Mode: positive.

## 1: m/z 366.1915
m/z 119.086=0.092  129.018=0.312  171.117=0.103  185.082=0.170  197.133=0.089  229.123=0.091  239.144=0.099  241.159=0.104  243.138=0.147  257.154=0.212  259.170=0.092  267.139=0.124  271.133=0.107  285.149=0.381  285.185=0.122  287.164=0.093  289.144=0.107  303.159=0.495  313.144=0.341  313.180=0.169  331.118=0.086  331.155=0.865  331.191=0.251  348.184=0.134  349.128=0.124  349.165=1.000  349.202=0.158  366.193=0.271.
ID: Composition C19H28NO6+; not identified further. Retention 391 s.
Peak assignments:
366.193: C19H28NO6+ (precursor)
349.165: C19H25O6+ (loss of NH3)
331.155: C19H23O5+ (loss of H2O + NH3)
313.144: C19H21O4+ (loss of 2 H2O + NH3)
303.159: C18H23O4+ (loss of CH5NO2)
289.144: C17H21O4+ (loss of C2H7NO2)
287.164: C18H23O3+ (loss of CH5NO3)
285.149: C18H21O3+ (loss of CH7NO3)
271.133: C17H19O3+ (loss of C2H9NO3)
267.139: C18H19O2+ (loss of CH9NO4)
259.170: C17H23O2+ (loss of C2H5NO4)
257.154: C17H21O2+ (loss of C2H7NO4)
243.138: C16H19O2+ (loss of C3H9NO4)
241.159: C17H21O+ (loss of C2H7NO5)
239.144: C17H19O+ (loss of C2H9NO5)
229.123: C15H17O2+ (loss of C4H11NO4)
197.133: C15H17+ (loss of C4H11NO6)
185.082: C9H13O4+ (loss of C10H15NO2)
171.117: C13H15+ (loss of C6H13NO6)
129.018: C5H5O4+
119.086: C9H11+

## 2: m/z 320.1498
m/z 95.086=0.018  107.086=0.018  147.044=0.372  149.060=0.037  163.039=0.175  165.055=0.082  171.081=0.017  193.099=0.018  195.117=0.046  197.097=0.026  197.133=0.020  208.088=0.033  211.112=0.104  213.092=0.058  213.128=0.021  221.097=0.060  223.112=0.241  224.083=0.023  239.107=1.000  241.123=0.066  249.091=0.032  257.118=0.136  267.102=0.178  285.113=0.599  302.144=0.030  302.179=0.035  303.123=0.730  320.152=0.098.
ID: Ion C17H22NO5+, likely [M+NH4]+ of C17H18O5; structure open. Retention 391 s.
Peak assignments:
320.152: C17H22NO5+ (precursor)
303.123: C17H19O5+ (loss of NH3)
285.113: C17H17O4+ (loss of H2O + NH3)
267.102: C17H15O3+ (loss of 2 H2O + NH3)
257.118: C16H17O3+ (loss of CH5NO2)
241.123: C16H17O2+ (loss of CH5NO3)
239.107: C16H15O2+ (loss of CH7NO3)
223.112: C16H15O+ (loss of CH7NO4)
221.097: C16H13O+ (loss of CH9NO4)
213.092: C14H13O2+ (loss of C3H9NO3)
211.112: C15H15O+ (loss of C2H7NO4)
195.117: C15H15+ (loss of C2H7NO5)
165.055: C9H9O3+ (loss of C8H13NO2)
163.039: C9H7O3+ (loss of C8H15NO2)
147.044: C9H7O2+ (loss of C8H15NO3)

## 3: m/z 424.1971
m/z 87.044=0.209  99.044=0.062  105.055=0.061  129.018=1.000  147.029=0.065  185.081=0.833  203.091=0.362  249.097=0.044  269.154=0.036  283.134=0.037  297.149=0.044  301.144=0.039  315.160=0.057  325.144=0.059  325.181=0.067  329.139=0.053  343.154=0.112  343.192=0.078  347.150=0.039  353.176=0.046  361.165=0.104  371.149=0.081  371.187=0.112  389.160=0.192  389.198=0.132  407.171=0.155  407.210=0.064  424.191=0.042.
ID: Ion C21H30NO8+, likely [M+NH4]+ of C21H26O8; structure open. Retention 392 s.
Peak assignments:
407.171: C21H27O8+ (loss of NH3)
389.160: C21H25O7+ (loss of H2O + NH3)
371.149: C21H23O6+ (loss of 2 H2O + NH3)
361.165: C20H25O6+ (loss of CH5NO2)
343.154: C20H23O5+ (loss of CH7NO3)
329.139: C19H21O5+ (loss of C2H9NO3)
325.144: C20H21O4+ (loss of CH9NO4)
315.160: C19H23O4+ (loss of C2H7NO4)
297.149: C19H21O3+ (loss of C2H9NO5)
249.097: C10H17O7+ (loss of C11H13NO)
203.091: C9H15O5+
185.081: C9H13O4+
147.029: C5H7O5+
129.018: C5H5O4+
105.055: C4H9O3+
99.044: C5H7O2+
87.044: C4H7O2+

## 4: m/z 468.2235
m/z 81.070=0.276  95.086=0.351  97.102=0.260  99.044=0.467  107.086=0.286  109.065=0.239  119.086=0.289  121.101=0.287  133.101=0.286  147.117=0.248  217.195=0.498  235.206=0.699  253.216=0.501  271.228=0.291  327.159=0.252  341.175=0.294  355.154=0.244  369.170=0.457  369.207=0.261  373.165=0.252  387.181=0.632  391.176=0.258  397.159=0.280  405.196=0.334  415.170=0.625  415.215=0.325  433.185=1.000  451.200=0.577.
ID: Ion C23H34NO9+, likely [M+NH4]+ of C23H30O9; structure open. Retention 390 s.
Peak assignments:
433.185: C23H29O8+ (loss of H2O + NH3)
391.176: C21H27O7+ (loss of C2H7NO2)
387.181: C22H27O6+ (loss of CH7NO3)
373.165: C21H25O6+ (loss of C2H9NO3)
369.170: C22H25O5+ (loss of CH9NO4)
355.154: C21H23O5+ (loss of C2H11NO4)
341.175: C21H25O4+ (loss of C2H9NO5)
327.159: C20H23O4+ (loss of C3H11NO5)
253.216: C16H29O2+
235.206: C16H27O+
217.195: C16H25+
147.117: C11H15+
133.101: C10H13+
121.101: C9H13+
119.086: C9H11+
109.065: C7H9O+
107.086: C8H11+
99.044: C5H7O2+
97.102: C7H13+
95.086: C7H11+
81.070: C6H9+

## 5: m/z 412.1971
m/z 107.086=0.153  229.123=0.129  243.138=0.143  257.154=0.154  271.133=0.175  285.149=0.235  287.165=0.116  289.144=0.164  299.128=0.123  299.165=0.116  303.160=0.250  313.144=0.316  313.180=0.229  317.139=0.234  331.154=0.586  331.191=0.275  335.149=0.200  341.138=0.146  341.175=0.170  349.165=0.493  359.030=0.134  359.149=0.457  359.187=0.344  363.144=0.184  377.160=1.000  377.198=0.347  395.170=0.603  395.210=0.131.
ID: Ion C20H30NO8+, likely [M+NH4]+ of C20H26O8; structure open. Retention 391 s.
Peak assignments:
395.170: C20H27O8+ (loss of NH3)
377.160: C20H25O7+ (loss of H2O + NH3)
363.144: C19H23O7+ (loss of CH7NO)
359.149: C20H23O6+ (loss of 2 H2O + NH3)
349.165: C19H25O6+ (loss of CH5NO2)
341.138: C20H21O5+ (loss of H9NO3)
335.149: C18H23O6+ (loss of C2H7NO2)
331.154: C19H23O5+ (loss of CH7NO3)
317.139: C18H21O5+ (loss of C2H9NO3)
313.144: C19H21O4+ (loss of CH9NO4)
303.160: C18H23O4+ (loss of C2H7NO4)
299.165: C19H23O3+ (loss of CH7NO5)
299.128: C18H19O4+ (loss of C2H11NO4)
289.144: C17H21O4+ (loss of C3H9NO4)
287.165: C18H23O3+ (loss of C2H7NO5)
285.149: C18H21O3+ (loss of C2H9NO5)
271.133: C17H19O3+ (loss of C3H11NO5)
257.154: C17H21O2+ (loss of C3H9NO6)
243.138: C16H19O2+ (loss of C4H11NO6)
229.123: C15H17O2+ (loss of C5H13NO6)
107.086: C8H11+

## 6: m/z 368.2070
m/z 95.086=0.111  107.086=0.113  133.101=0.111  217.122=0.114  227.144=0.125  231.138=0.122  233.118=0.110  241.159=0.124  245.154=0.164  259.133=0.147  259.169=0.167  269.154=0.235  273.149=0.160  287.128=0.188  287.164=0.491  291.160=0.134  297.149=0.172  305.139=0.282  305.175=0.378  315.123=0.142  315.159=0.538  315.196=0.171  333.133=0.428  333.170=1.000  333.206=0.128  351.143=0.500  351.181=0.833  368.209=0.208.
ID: Ion C19H30NO6+, likely [M+NH4]+ of C19H26O6; structure open. Retention 392 s.
Peak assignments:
368.209: C19H30NO6+ (precursor)
351.181: C19H27O6+ (loss of NH3)
333.170: C19H25O5+ (loss of H2O + NH3)
315.159: C19H23O4+ (loss of 2 H2O + NH3)
305.175: C18H25O4+ (loss of CH5NO2)
305.139: C17H21O5+ (loss of C2H9NO)
297.149: C19H21O3+ (loss of H9NO3)
291.160: C17H23O4+ (loss of C2H7NO2)
287.164: C18H23O3+ (loss of CH7NO3)
287.128: C17H19O4+ (loss of C2H11NO2)
273.149: C17H21O3+ (loss of C2H9NO3)
269.154: C18H21O2+ (loss of CH9NO4)
259.169: C17H23O2+ (loss of C2H7NO4)
259.133: C16H19O3+ (loss of C3H11NO3)
245.154: C16H21O2+ (loss of C3H9NO4)
241.159: C17H21O+ (loss of C2H9NO5)
233.118: C14H17O3+ (loss of C5H13NO3)
231.138: C15H19O2+ (loss of C4H11NO4)
227.144: C16H19O+ (loss of C3H11NO5)
217.122: C14H17O2+ (loss of C5H13NO4)
133.101: C10H13+
107.086: C8H11+
95.086: C7H11+

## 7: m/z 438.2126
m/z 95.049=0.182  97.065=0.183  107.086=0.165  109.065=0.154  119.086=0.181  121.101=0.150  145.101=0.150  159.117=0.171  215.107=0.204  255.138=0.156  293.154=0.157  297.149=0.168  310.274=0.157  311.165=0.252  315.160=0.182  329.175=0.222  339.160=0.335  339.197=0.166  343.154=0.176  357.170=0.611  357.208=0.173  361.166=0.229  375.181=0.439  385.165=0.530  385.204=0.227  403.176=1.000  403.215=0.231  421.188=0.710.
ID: Ion C22H32NO8+, likely [M+NH4]+ of C22H28O8; structure open. Retention 390 s.
Peak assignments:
403.176: C22H27O7+ (loss of H2O + NH3)
385.165: C22H25O6+ (loss of 2 H2O + NH3)
375.181: C21H27O6+ (loss of CH5NO2)
361.166: C20H25O6+ (loss of C2H7NO2)
357.170: C21H25O5+ (loss of CH7NO3)
343.154: C20H23O5+ (loss of C2H9NO3)
339.160: C21H23O4+ (loss of CH9NO4)
329.175: C20H25O4+ (loss of C2H7NO4)
315.160: C19H23O4+ (loss of C3H9NO4)
311.165: C20H23O3+ (loss of C2H9NO5)
297.149: C19H21O3+ (loss of C3H11NO5)
293.154: C20H21O2+ (loss of C2H11NO6)
255.138: C17H19O2+ (loss of C5H13NO6)
215.107: C14H15O2+
159.117: C12H15+
145.101: C11H13+
121.101: C9H13+
119.086: C9H11+
109.065: C7H9O+
107.086: C8H11+
97.065: C6H9O+
95.049: C6H7O+

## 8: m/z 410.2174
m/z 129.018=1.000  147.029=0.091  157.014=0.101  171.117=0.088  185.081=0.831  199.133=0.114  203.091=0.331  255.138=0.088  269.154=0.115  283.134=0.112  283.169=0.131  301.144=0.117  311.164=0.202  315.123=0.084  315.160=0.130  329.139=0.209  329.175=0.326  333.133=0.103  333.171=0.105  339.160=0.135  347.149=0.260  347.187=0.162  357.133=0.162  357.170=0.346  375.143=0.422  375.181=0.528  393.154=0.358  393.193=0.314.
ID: Ion C21H32NO7+, likely [M+NH4]+ of C21H28O7; structure open. Retention 391 s.
Peak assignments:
375.181: C21H27O6+ (loss of H2O + NH3)
357.170: C21H25O5+ (loss of 2 H2O + NH3)
347.187: C20H27O5+ (loss of CH5NO2)
347.149: C19H23O6+ (loss of C2H9NO)
339.160: C21H23O4+ (loss of H9NO3)
333.171: C19H25O5+ (loss of C2H7NO2)
333.133: C18H21O6+ (loss of C3H11NO)
329.175: C20H25O4+ (loss of CH7NO3)
329.139: C19H21O5+ (loss of C2H11NO2)
315.160: C19H23O4+ (loss of C2H9NO3)
315.123: C18H19O5+ (loss of C3H13NO2)
311.164: C20H23O3+ (loss of CH9NO4)
301.144: C18H21O4+ (loss of C3H11NO3)
283.169: C19H23O2+ (loss of C2H9NO5)
283.134: C18H19O3+ (loss of C3H13NO4)
269.154: C18H21O2+ (loss of C3H11NO5)
203.091: C9H15O5+
199.133: C11H19O3+
185.081: C9H13O4+
171.117: C13H15+
157.014: C6H5O5+
147.029: C5H7O5+
129.018: C5H5O4+

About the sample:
Source given for the study: environmental samples
Mass spectrometer: Q Exactive
Study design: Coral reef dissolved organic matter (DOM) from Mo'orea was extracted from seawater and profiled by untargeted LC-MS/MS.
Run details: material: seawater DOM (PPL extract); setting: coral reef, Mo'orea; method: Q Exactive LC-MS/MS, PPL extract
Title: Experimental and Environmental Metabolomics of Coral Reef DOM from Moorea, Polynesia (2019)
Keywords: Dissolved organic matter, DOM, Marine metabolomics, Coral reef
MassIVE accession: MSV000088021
